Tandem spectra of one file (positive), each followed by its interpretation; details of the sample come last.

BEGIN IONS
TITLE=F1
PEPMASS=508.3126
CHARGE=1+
81.0705 9 C6H9+
85.0289 9 C4H5O2+
93.0703 8 C7H9+
107.0858 7 C8H11+
127.0390 9 C6H7O3+
133.1013 11 C10H13+
135.1169 8 C10H15+
145.0496 11 C6H9O4+
149.1324 21 C11H17+
159.1168 10 C12H15+
163.1121 6 C11H15O+
177.1273 11 C12H17O+
189.1117 6 C9H17O4+
195.1380 83 C12H19O2+
213.1481 60 C12H21O3+
257.1902 9 C18H25O+
275.2006 100 C18H27O2+
293.2119 26
END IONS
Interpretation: C24H46NO10+; most likely C24H42O10 as [M+NH4]+. No structure assigned. Class: Fatty Acyls. Confidence 0.96. RT = 5.3 min

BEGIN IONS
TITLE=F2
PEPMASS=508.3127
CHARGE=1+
81.0704 9 C6H9+
85.0290 10 C4H5O2+
107.0859 9 C8H11+
121.1014 6 C9H13+
127.0390 6 C6H7O3+
133.1014 13 C10H13+
135.1167 7 C10H15+
145.0494 11 C6H9O4+
147.1172 7 C11H15+
149.0962 8 C10H13O+
149.1324 21 C11H17+
159.1171 12 C12H15+
177.1272 10 C12H17O+
195.1379 86 C12H19O2+
213.1483 57 C12H21O3+
257.1898 10 C18H25O+
275.2004 100 C18H27O2+
293.2112 24
END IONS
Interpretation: C24H46NO10+; most likely C24H42O10 as [M+NH4]+. No structure assigned. Class: Fatty Acyls. Confidence 0.97. RT = 5.3 min

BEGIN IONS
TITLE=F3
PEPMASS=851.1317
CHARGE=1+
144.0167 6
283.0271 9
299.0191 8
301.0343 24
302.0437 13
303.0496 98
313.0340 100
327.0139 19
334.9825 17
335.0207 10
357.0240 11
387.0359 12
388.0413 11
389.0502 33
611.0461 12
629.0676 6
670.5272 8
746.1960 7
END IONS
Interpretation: Unassigned. RT = 5.4 min

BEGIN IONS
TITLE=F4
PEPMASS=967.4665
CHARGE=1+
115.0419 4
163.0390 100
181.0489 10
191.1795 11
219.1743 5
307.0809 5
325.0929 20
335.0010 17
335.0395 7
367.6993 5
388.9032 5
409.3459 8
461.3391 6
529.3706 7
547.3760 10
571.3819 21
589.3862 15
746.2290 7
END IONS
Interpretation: No confident match or formula. RT = 5.6 min

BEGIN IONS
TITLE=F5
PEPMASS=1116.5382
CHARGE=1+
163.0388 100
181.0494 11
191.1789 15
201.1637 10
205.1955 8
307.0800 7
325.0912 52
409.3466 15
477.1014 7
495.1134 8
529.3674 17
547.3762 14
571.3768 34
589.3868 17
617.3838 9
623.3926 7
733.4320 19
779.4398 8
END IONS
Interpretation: No annotation. RT = 5.6 min

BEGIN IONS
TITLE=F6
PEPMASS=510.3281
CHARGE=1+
67.0549 8 C5H7+
81.0705 11 C6H9+
85.0291 10 C4H5O2+
93.0703 7 C7H9+
99.0808 9 C6H11O+
127.0391 7 C6H7O3+
135.1168 9 C10H15+
145.0492 12 C6H9O4+
149.1326 24 C11H17+
151.1111 6 C10H15O+
159.1167 9 C12H15+
177.1274 10 C12H17O+
189.1115 6 C9H17O4+
195.1379 100 C12H19O2+
213.1485 76 C12H21O3+
277.2168 31 C18H29O2+
295.2266 29
339.1801 17
END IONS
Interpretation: C24H48NO10+; most likely C24H44O10 as [M+NH4]+. No structure assigned. Class: Fatty Acyls. Confidence 0.95. RT = 5.5 min

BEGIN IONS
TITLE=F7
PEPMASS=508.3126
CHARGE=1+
81.0706 12 C6H9+
119.0857 8 C9H11+
133.1012 9 C10H13+
145.0497 12 C6H9O4+
147.1167 8 C11H15+
149.0963 12 C10H13O+
149.1324 19 C11H17+
159.1173 10 C12H15+
173.1171 9 C9H17O3+
177.1274 8 C12H17O+
195.1379 77 C12H19O2+
213.1484 58 C12H21O3+
239.1794 8 C18H23+
257.1898 14 C18H25O+
275.2003 100 C18H27O2+
293.2110 35
334.9803 9
335.0183 17
END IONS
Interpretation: C24H46NO10+; most likely C24H42O10 as [M+NH4]+. No structure assigned. Confidence 0.95. RT = 5.3 min

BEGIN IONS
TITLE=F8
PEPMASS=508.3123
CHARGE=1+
81.0704 7 C6H9+
85.0288 5 C4H5O2+
107.0858 10 C8H11+
133.1013 9 C10H13+
135.1169 5 C10H15+
149.0963 6 C10H13O+
149.1323 12 C11H17+
155.1063 6 C9H15O2+
159.1167 8 C12H15+
173.1177 14 C9H17O3+
177.1275 7 C12H17O+
189.1123 11 C9H17O4+
195.1380 64 C12H19O2+
213.1483 49 C12H21O3+
235.1695 10 C15H23O2+
257.1898 10 C18H25O+
275.2005 100 C18H27O2+
293.2111 18
END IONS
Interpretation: C24H46NO10+; most likely C24H42O10 as [M+NH4]+. No structure assigned. Class: Fatty Acyls. Confidence 0.96. RT = 5.4 min

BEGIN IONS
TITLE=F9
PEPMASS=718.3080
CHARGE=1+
137.0598 100 C8H9O2+
151.0755 14 C9H11O2+
163.0752 72 C10H11O2+
177.0907 14 C11H13O2+
189.0911 21 C12H13O2+
195.1015 35 C11H15O3+
207.1016 23 C12H15O3+
219.1017 13 C13H15O3+
285.1113 14 C17H17O4+
297.1125 49 C18H17O4+
311.1275 66 C19H19O4+
334.9875 15 C10H7O13+
343.1534 43 C20H23O5+
355.1546 11 C21H23O5+
461.1967 19 C28H29O6+
479.2072 48 C28H31O7+
491.2064 41 C29H31O7+
493.2231 27 C29H33O7+
END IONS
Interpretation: C36H48NO14+; most likely C36H44O14 as [M+NH4]+. No structure assigned. Confidence 0.96. RT = 5.2 min

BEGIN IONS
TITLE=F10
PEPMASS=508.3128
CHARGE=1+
81.0705 9 C6H9+
85.0290 8 C4H5O2+
93.0707 7 C7H9+
107.0860 8 C8H11+
119.0856 7 C9H11+
127.0391 6 C6H7O3+
133.1012 8 C10H13+
145.0495 9 C6H9O4+
147.1173 6 C11H15+
149.0963 7 C10H13O+
149.1324 9 C11H17+
159.1166 8 C12H15+
177.1274 10 C12H17O+
195.1380 61 C12H19O2+
213.1477 41 C12H21O3+
257.1905 8 C18H25O+
275.2005 100 C18H27O2+
293.2112 34
END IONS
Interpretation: C24H46NO10+; most likely C24H42O10 as [M+NH4]+. No structure assigned. Confidence 0.96. RT = 5.3 min

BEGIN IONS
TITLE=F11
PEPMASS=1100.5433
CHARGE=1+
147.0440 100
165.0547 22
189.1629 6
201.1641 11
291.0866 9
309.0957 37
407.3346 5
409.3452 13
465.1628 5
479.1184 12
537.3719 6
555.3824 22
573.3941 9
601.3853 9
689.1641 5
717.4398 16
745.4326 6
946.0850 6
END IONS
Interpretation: Unassigned. RT = 5.8 min

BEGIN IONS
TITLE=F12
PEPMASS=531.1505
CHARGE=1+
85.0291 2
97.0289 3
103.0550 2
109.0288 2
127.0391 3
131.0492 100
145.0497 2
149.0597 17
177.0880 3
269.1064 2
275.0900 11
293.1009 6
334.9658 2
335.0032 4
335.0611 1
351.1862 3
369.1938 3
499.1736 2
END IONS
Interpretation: Not annotated. RT = 5.5 min

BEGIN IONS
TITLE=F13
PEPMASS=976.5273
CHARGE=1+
163.0387 100 C9H7O3+
191.1790 8 C14H23+
284.1902 5
334.9689 7
335.0007 27
355.1030 25 C16H19O9+
367.1899 6 C23H27O4+
385.8985 6
529.3651 12
547.3762 7 C36H51O4+
571.3803 17 C38H51O4+
617.3876 9
653.4046 8 C39H57O8+
727.8801 6
763.4363 29 C37H65NO15+•
END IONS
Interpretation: Ion formula C51H78NO17+; adduct and structure open. Class: Prenol lipids. Confidence 0.94. RT = 5.7 min

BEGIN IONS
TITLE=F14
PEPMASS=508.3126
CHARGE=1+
67.0550 5 C5H7+
81.0704 5 C6H9+
107.0858 12 C8H11+
119.0858 6 C9H11+
125.0963 5 C8H13O+
133.1011 8 C10H13+
147.1166 5 C11H15+
149.0963 7 C10H13O+
149.1327 10 C11H17+
159.1168 7 C12H15+
173.1173 6 C9H17O3+
189.1124 11 C9H17O4+
195.1380 58 C12H19O2+
213.1484 40 C12H21O3+
235.1698 7 C15H23O2+
257.1889 11 C18H25O+
275.2005 100 C18H27O2+
293.2114 21
END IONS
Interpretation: C24H46NO10+; most likely C24H42O10 as [M+NH4]+. No structure assigned. Class: Fatty Acyls. Confidence 0.97. RT = 5.4 min

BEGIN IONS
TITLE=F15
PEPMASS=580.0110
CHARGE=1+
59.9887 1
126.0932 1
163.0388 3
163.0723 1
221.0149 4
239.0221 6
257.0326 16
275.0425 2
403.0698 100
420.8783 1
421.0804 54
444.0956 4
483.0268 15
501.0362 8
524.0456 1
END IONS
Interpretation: Unknown. RT = 5.4 min

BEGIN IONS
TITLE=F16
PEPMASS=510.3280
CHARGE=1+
85.0281 5 C4H5O2+
109.1015 10 C8H13+
115.8603 6
124.9397 7
151.1117 6 C10H15O+
155.1068 35 C9H15O2+
173.1174 100 C9H17O3+
177.0544 71 C10H9O3+
179.1443 6
189.1124 7 C9H17O4+
206.2371 6
277.2171 44 C18H29O2+
295.2257 26
297.3447 6
370.2010 6
436.4586 7
455.3812 6
END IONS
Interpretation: C24H48NO10+; most likely C24H44O10 as [M+NH4]+. No structure assigned. Confidence 0.93. RT = 5.7 min

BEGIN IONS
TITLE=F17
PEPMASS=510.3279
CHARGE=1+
71.0860 3
81.0707 3
99.0807 8 C6H11O+
109.1014 7 C8H13+
125.0962 5 C8H13O+
145.0495 3
151.1118 6 C10H15O+
155.1065 37 C9H15O2+
161.1323 4 C12H17+
173.1173 100 C9H17O3+
177.0546 42 C10H9O3+
179.1431 7 C12H19O+
189.1118 13 C9H17O4+
195.1382 3
213.1491 3
259.2052 4 C18H27O+
277.2162 42 C18H29O2+
295.2265 26
END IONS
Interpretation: C24H48NO10+; most likely C24H44O10 as [M+NH4]+. No structure assigned. Confidence 0.93. RT = 5.7 min

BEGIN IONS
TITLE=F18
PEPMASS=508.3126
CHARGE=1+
81.0704 10 C6H9+
85.0289 10 C4H5O2+
107.0858 8 C8H11+
127.0390 11 C6H7O3+
133.1015 15 C10H13+
145.0495 14 C6H9O4+
147.1166 9 C11H15+
149.1324 25 C11H17+
159.1165 10 C12H15+
163.0601 8 C6H11O5+
177.1274 11 C12H17O+
195.1377 91 C12H19O2+
213.1479 50 C12H21O3+
257.1892 14 C18H25O+
275.2004 100 C18H27O2+
293.2104 26
335.0081 12
339.1801 9
END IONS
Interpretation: C24H46NO10+; most likely C24H42O10 as [M+NH4]+. No structure assigned. Confidence 0.95. RT = 5.3 min

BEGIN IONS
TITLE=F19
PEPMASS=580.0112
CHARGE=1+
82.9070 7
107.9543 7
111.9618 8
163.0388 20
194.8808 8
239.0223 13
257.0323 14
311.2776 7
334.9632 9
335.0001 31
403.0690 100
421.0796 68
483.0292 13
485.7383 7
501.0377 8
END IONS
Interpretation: Not annotated. RT = 5.5 min

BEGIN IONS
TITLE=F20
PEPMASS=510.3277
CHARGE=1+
82.9138 14
85.0291 15 C4H5O2+
111.0802 9 C7H11O+
149.1325 25 C11H17+
151.1115 15 C10H15O+
159.1175 11 C12H15+
177.0548 48 C10H9O3+
177.1268 11 C12H17O+
189.1114 10 C9H17O4+
195.1379 100 C12H19O2+
213.1480 75 C12H21O3+
272.7733 8
277.2167 46 C18H29O2+
295.2256 35
330.1343 9
334.9707 15
335.0073 26
335.0832 10
END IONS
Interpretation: C24H48NO10+; most likely C24H44O10 as [M+NH4]+. No structure assigned. Class: Fatty Acyls. Confidence 0.93. RT = 5.6 min

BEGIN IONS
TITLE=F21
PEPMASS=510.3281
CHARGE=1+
67.0549 4
99.0810 4
109.1010 10 C8H13+
136.8951 3
145.0281 3
155.1067 33 C9H15O2+
173.1172 100 C9H17O3+
177.0546 77 C10H9O3+
189.1116 9 C9H17O4+
195.1375 6 C12H19O2+
259.2047 4
260.1309 3
277.2157 41 C18H29O2+
295.2272 22
334.9997 13
335.0639 4
473.5107 3
490.8360 4
END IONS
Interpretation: C24H48NO10+; most likely C24H44O10 as [M+NH4]+. No structure assigned. Confidence 0.93. RT = 5.7 min

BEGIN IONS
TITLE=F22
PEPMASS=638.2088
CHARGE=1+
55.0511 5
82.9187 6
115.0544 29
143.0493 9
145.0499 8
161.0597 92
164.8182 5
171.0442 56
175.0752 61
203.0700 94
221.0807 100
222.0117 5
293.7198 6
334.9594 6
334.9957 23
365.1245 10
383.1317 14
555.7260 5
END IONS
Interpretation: Unassigned. RT = 5.2 min

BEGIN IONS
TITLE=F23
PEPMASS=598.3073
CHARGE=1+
81.0341 18 C5H5O+
109.0289 38 C6H5O2+
127.0391 78 C6H7O3+
147.1168 46 C11H15+
165.1272 62 C11H17O+
175.1118 12 C12H15O+
183.1382 19 C11H19O2+
193.1220 42 C12H17O2+
211.1332 20 C12H19O3+
229.1431 100 C12H21O4+
253.1427 10 C14H21O4+
319.1536 20 C18H23O5+
337.1646 79
355.1754 86
403.0700 10
463.1956 24
481.2050 39 C24H33O10+
499.2156 49 C24H35O11+ (C2H13NO3 lost)
END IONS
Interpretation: C26H48NO14+; most likely C26H44O14 as [M+NH4]+. No structure assigned. Class: Saccharolipids. Confidence 0.94. RT = 5.4 min

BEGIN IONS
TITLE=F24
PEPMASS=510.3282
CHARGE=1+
81.0704 12 C6H9+
99.0808 12 C6H11O+
125.0959 14 C8H13O+
135.1169 14 C10H15+
149.1325 31 C11H17+
151.1121 10 C10H15O+
159.1168 13 C12H15+
161.1326 14 C12H17+
163.1113 13 C11H15O+
171.1012 9 C9H15O3+
179.1427 11 C12H19O+
189.1120 40 C9H17O4+
195.1379 100 C12H19O2+
213.1479 62 C12H21O3+
259.2059 12 C18H27O+
277.2157 82 C18H29O2+
295.2272 22
335.0047 22
END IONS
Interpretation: C24H48NO10+; most likely C24H44O10 as [M+NH4]+. No structure assigned. Class: Fatty Acyls. Confidence 0.95. RT = 5.6 min

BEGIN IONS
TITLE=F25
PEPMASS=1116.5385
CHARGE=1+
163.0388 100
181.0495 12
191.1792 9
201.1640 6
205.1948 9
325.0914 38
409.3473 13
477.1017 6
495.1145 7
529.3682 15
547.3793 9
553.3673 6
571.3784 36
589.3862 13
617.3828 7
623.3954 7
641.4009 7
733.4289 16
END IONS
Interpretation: No annotation. RT = 5.6 min

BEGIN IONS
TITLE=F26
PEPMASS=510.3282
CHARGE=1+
81.0706 11 C6H9+
99.0809 9 C6H11O+
125.0963 7 C8H13O+
133.1011 6 C10H13+
135.1167 7 C10H15+
149.1327 23 C11H17+
151.1121 9 C10H15O+
159.1167 9 C12H15+
161.1323 5 C12H17+
173.1171 5 C9H17O3+
177.1276 10 C12H17O+
179.1432 6 C12H19O+
189.1121 13 C9H17O4+
195.1379 100 C12H19O2+
213.1483 82 C12H21O3+
249.1483 6 C15H21O3+
277.2161 34 C18H29O2+
295.2267 11
END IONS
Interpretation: C24H48NO10+; most likely C24H44O10 as [M+NH4]+. No structure assigned. Class: Fatty Acyls. Confidence 0.96. RT = 5.6 min

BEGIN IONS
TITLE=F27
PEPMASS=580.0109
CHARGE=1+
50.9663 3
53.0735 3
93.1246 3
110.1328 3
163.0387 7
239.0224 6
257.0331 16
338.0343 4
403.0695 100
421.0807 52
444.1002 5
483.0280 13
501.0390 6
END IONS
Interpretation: Unassigned. RT = 5.5 min

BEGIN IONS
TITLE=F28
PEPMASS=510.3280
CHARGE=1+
81.0705 10 C6H9+
85.0288 10 C4H5O2+
99.0807 12 C6H11O+
127.0390 8 C6H7O3+
133.1012 6 C10H13+
135.1170 7 C10H15+
145.0499 14 C6H9O4+
149.1326 22 C11H17+
151.1116 9 C10H15O+
159.1171 7 C12H15+
163.0604 6 C6H11O5+
177.1274 11 C12H17O+
189.1123 7 C9H17O4+
195.1379 100 C12H19O2+
213.1484 70 C12H21O3+
277.2161 42 C18H29O2+
295.2261 27
339.1797 9
END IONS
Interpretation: C24H48NO10+; most likely C24H44O10 as [M+NH4]+. No structure assigned. Class: Fatty Acyls. Confidence 0.96. RT = 5.5 min

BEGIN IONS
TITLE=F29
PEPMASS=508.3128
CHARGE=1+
67.0549 8 C5H7+
81.0705 10 C6H9+
107.0860 16 C8H11+
109.1016 8 C8H13+
125.0961 8 C8H13O+
145.0495 7 C6H9O4+
147.1174 10 C11H15+
149.0961 7 C10H13O+
149.1325 10 C11H17+
155.1066 42 C9H15O2+
159.1168 10 C12H15+
173.1173 100 C9H17O3+
189.1121 17 C9H17O4+
195.1380 37 C12H19O2+
213.1487 30 C12H21O3+
257.1906 11 C18H25O+
275.2004 78 C18H27O2+
293.2104 16
END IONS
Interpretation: C24H46NO10+; most likely C24H42O10 as [M+NH4]+. No structure assigned. Confidence 0.90. RT = 5.4 min

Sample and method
Sample origin: Sanguisorba minor
Instrument: Orbitrap Fusion
Study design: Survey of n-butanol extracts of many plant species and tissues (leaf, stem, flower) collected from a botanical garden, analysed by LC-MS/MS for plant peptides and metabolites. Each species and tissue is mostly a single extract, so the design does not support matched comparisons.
Setting: botanical garden, adult live plants
Material: stem
Study: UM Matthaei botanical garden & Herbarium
Keywords: Plant peptides
